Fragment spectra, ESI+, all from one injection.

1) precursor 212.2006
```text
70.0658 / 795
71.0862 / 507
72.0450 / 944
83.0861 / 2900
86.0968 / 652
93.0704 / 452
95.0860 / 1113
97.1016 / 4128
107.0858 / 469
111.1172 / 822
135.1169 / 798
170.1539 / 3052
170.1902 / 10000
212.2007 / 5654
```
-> Assigned ions: 170.1902 C11H24N+, 97.1016 C7H13+. C13H26NO+; most likely C13H25NO as [M+H]+. No structure assigned. Estimated probability 0.81. Elutes at 38 s.
Ranked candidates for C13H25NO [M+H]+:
  0.16 N-undec-10-enylacetamide, C=CCCCCCCCCCNC(C)=O
  0.84 something else

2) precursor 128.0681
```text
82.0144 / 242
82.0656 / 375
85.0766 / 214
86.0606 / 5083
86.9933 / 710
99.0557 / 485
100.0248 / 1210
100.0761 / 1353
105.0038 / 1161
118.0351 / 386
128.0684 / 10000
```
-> C4H11NNaO2+; most likely C4H11NO2 as [M+Na]+. No structure assigned. This ion alone may not settle the call. Estimated probability 0.92. Elutes at 61 s.

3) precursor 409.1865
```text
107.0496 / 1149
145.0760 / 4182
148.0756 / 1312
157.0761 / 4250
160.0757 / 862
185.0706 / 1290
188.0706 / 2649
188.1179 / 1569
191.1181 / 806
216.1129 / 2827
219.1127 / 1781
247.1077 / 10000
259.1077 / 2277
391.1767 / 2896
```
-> Peaks explained: 391.1767 C22H23N4O3+, 247.1077 C13H15N2O3+, 157.0761 C10H9N2+, 145.0760 C9H9N2+. C22H25N4O4+; most likely C22H24N4O4 as [M+H]+. No structure assigned. Class: Carboxylic acids and derivatives. Estimated probability 0.99. Elutes at 42 s.
Ranked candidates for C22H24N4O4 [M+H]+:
  0.09 CN1C(=O)C(O)(Cc2ccc(O)cc2)N(C)C(=O)C1Cc1c[nH]c2cccc(N)c12 (in silico)
  0.03 CN1C(=O)C(O)(Cc2cccc(O)c2)N(C)C(=O)C1Cc1c[nH]c2cccc(N)c12 (in silico)
  0.88 something else

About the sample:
Sample origin: Streptomyces scabies
MS platform: Q Exactive
Study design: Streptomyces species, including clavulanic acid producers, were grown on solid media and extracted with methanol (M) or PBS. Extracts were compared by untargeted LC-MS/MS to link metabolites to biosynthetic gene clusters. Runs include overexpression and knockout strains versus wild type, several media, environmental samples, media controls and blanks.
Medium: OBA
Genotype: knockout
Extract: methanol
Project: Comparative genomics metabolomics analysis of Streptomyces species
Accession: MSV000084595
